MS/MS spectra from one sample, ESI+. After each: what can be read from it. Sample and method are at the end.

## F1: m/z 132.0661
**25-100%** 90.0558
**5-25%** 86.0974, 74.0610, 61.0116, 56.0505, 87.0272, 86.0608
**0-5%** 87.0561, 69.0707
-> Likely formula C5H9NO3 ([M+H]+, ion C5H10NO3+). Confidence 0.97. tR 76 s.
Candidates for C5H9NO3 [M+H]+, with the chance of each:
  N-acetylalanine, CC(=O)NC(C)C(=O)O (0.25)
  something else (0.75)
Annotated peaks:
  56.0505 C3H6N+ (C2H4O3 lost)
  74.0610 C3H8NO+ (C2H2O2 lost)
  86.0608 C4H8NO+ (CH2O2 lost)
  90.0558 C3H8NO2+ (C2H2O lost)

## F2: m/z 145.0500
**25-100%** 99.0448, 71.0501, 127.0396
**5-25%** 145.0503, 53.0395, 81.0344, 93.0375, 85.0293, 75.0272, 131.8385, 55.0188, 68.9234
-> Ion formula C6H9O4+; adduct and structure open. Confidence 1.00. tR 79 s.
Annotated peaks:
  53.0395 C4H5+ (C2H4O4 lost)
  55.0188 C3H3O+ (C3H6O3 lost)
  71.0501 C4H7O+ (C2H2O3 lost)
  81.0344 C5H5O+ (CH2O2 + H2O lost)
  85.0293 C4H5O2+ (C2H4O2 lost)
  99.0448 C5H7O2+ (CH2O2 lost)
  127.0396 C6H7O3+ (H2O lost)
  145.0503 C6H9O4+ (precursor)

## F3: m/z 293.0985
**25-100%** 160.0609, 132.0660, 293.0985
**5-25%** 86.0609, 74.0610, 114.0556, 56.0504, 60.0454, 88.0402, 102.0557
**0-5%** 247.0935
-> Putatively EDTA (C10H16N2O8, [M+H]+): O=C(O)CN(CCN(CC(=O)O)CC(=O)O)CC(=O)O. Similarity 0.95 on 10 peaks. tR 73 s.
Annotated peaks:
  56.0504 C3H6N+
  60.0454 C2H6NO+
  74.0610 C3H8NO+
  86.0609 C4H8NO+
  88.0402 C3H6NO2+
  102.0557 C4H8NO2+
  114.0556 C5H8NO2+
  132.0660 C5H10NO3+
  160.0609 C6H10NO4+ (piece *CCN(CC(=O)O)CC(=O)O)
  247.0935 C9H15N2O6+ (CH2O2 lost)
  293.0985 C10H17N2O8+ (precursor)

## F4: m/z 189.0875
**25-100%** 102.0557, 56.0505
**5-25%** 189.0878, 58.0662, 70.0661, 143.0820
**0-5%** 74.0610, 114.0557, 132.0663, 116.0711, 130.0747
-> Ion formula C7H13N2O4+; adduct and structure open. May be an in-source fragment. Confidence 1.00. tR 81 s.
Annotated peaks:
  56.0505 C3H6N+
  58.0662 C3H8N+
  70.0661 C4H8N+
  74.0610 C3H8NO+
  102.0557 C4H8NO2+ (C3H5NO2 lost)
  143.0820 C6H11N2O2+ (CH2O2 lost)
  189.0878 C7H13N2O4+ (precursor)

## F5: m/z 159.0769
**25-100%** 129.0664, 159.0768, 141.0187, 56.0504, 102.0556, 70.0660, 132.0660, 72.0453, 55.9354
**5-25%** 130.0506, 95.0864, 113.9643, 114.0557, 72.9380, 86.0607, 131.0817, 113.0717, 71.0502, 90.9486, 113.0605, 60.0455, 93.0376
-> Ion formula C6H11N2O3+; adduct and structure open. Confidence 0.96. tR 82 s.
Annotated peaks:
  56.0504 C3H6N+
  60.0455 C2H6NO+ (C4H5NO2 lost)
  70.0660 C4H8N+ (C2H3NO3 lost)
  71.0502 C4H7O+ (C2H4N2O2 lost)
  72.0453 C3H6NO+ (C3H5NO2 lost)
  86.0607 C4H8NO+ (C2H3NO2 lost)
  102.0556 C4H8NO2+ (C2H3NO lost)
  113.0717 C5H9N2O+ (CH2O2 lost)
  114.0557 C5H8NO2+ (CH3NO lost)
  129.0664 C5H9N2O2+ (CH2O lost)
  130.0506 C5H8NO3+ (CH3N lost)
  131.0817 C5H11N2O2+ (CO lost)
  132.0660 C5H10NO3+ (HCN lost)
  159.0768 C6H11N2O3+ (precursor)

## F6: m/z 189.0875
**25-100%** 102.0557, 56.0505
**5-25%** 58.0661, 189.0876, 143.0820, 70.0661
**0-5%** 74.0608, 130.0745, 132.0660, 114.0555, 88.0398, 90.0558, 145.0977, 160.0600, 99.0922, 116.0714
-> Ion formula C7H13N2O4+; adduct and structure open. May be an in-source fragment. Confidence 1.00. tR 75 s.
Annotated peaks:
  56.0505 C3H6N+
  58.0661 C3H8N+
  70.0661 C4H8N+
  74.0608 C3H8NO+
  102.0557 C4H8NO2+ (C3H5NO2 lost)
  143.0820 C6H11N2O2+ (CH2O2 lost)
  189.0876 C7H13N2O4+ (precursor)

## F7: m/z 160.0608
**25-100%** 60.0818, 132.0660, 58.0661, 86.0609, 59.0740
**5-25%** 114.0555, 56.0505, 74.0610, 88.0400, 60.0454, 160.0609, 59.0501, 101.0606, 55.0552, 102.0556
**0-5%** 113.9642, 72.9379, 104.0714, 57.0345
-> Ion formula C6H10NO4+; adduct and structure open. May be an in-source fragment. Confidence 0.97. tR 77 s.
Annotated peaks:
  55.0552 C4H7+
  56.0505 C3H6N+
  58.0661 C3H8N+
  59.0501 C3H7O+
  60.0454 C2H6NO+
  60.0818 C3H10N+ (C3O4 lost)
  74.0610 C3H8NO+ (C3H2O3 lost)
  86.0609 C4H8NO+ (C2H2O3 lost)
  88.0400 C3H6NO2+ (C3H4O2 lost)
  101.0606 C5H9O2+ (CHNO2 lost)
  102.0556 C4H8NO2+ (C2H2O2 lost)
  114.0555 C5H8NO2+ (CH2O2 lost)
  132.0660 C5H10NO3+ (CO lost)
  160.0609 C6H10NO4+ (precursor)

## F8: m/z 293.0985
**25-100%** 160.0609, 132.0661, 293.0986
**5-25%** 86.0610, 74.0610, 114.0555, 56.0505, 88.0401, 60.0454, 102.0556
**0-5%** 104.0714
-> EDTA, C10H16N2O8, [M+H]+, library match (level 2). SMILES O=C(O)CN(CCN(CC(=O)O)CC(=O)O)CC(=O)O. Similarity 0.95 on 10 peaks. tR 78 s.
Annotated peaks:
  56.0505 C3H6N+
  60.0454 C2H6NO+
  74.0610 C3H8NO+
  86.0610 C4H8NO+
  88.0401 C3H6NO2+
  102.0556 C4H8NO2+
  104.0714 C4H10NO2+
  114.0555 C5H8NO2+
  132.0661 C5H10NO3+
  160.0609 C6H10NO4+ (piece *CCN(CC(=O)O)CC(=O)O)
  293.0986 C10H17N2O8+ (precursor)

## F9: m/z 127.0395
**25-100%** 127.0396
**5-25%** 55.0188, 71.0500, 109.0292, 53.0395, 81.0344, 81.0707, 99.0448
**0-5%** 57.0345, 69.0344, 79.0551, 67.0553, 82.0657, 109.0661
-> Ion formula C6H7O3+; adduct and structure open. Confidence 1.00. tR 78 s.
Annotated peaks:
  53.0395 C4H5+ (C2H2O3 lost)
  55.0188 C3H3O+ (C3H4O2 lost)
  57.0345 C3H5O+ (C3H2O2 lost)
  69.0344 C4H5O+ (C2H2O2 lost)
  71.0500 C4H7O+ (C2O2 lost)
  81.0344 C5H5O+ (CH2O2 lost)
  99.0448 C5H7O2+ (CO lost)
  109.0292 C6H5O2+ (H2O lost)
  127.0396 C6H7O3+ (precursor)

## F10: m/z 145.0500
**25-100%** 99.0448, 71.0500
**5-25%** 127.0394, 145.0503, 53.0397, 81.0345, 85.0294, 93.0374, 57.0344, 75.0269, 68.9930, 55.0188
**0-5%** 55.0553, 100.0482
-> Level 3: related to the [M+H]+ ion of Phloroglucinol, Oc1cc(O)cc(O)c1, with +H2O (+18.0106 Da). That gives C6H9O4+. Most simply water added: a hydrated form, or a less dehydrated ion of the same compound, position undetermined. The link is tentative. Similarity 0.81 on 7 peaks. tR 73 s.
Annotated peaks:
  53.0397 C4H5+ (C2H4O4 lost)
  57.0344 C3H5O+ (C3H4O3 lost)
  71.0500 C4H7O+ (C2H2O3 lost)
  81.0345 C5H5O+ (CH2O2 + H2O lost)
  85.0294 C4H5O2+ (C2H4O2 lost)
  99.0448 C5H7O2+ (CH2O2 lost)
  127.0394 C6H7O3+ (H2O lost)
  145.0503 C6H9O4+ (precursor)

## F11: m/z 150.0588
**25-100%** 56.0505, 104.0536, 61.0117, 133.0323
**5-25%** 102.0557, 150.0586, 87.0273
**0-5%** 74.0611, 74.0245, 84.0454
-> [M+H]+ of Methionine (C5H11NO2S); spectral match. CSCCC(N)C(=O)O. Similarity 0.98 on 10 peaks. tR 82 s.
Annotated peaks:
  56.0505 C3H6N+ (C2H6O2S lost)
  61.0117 C2H5S+ (C3H7NO2 lost)
  74.0245 C2H4NO2+ (C3H8S lost)
  74.0611 C3H8NO+ (C2H4OS lost)
  84.0454 C4H6NO+ (CH6OS lost)
  87.0273 C4H7S+ (CH5NO2 lost)
  102.0557 C4H8NO2+ (CH4S lost)
  104.0536 C4H10NS+ (CH2O2 lost)
  133.0323 C5H9O2S+ (NH3 lost)
  150.0586 C5H12NO2S+ (precursor)

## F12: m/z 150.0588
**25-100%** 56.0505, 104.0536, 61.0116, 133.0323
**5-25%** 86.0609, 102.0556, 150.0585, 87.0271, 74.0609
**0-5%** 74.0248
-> Methionine, C5H11NO2S, [M+H]+, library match (level 2). SMILES CSCCC(N)C(=O)O No standard was run, so an isomer is possible. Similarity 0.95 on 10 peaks. tR 77 s.
Annotated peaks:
  56.0505 C3H6N+ (C2H6O2S lost)
  61.0116 C2H5S+ (C3H7NO2 lost)
  74.0248 C2H4NO2+ (C3H8S lost)
  74.0609 C3H8NO+ (C2H4OS lost)
  87.0271 C4H7S+ (CH5NO2 lost)
  102.0556 C4H8NO2+ (CH4S lost)
  104.0536 C4H10NS+ (CH2O2 lost)
  133.0323 C5H9O2S+ (NH3 lost)
  150.0585 C5H12NO2S+ (precursor)

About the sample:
Organism: Mus musculus
Mass spectrometer: Q Exactive
Preparation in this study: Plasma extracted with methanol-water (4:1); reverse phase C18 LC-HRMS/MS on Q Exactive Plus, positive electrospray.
Extract: methanol-water (4:1)
Strain: C57Bl/6j
Health: healthy
Material: blood plasma
Method: C18 positive, Q Exactive Plus
Treatment: prebiotic
Study: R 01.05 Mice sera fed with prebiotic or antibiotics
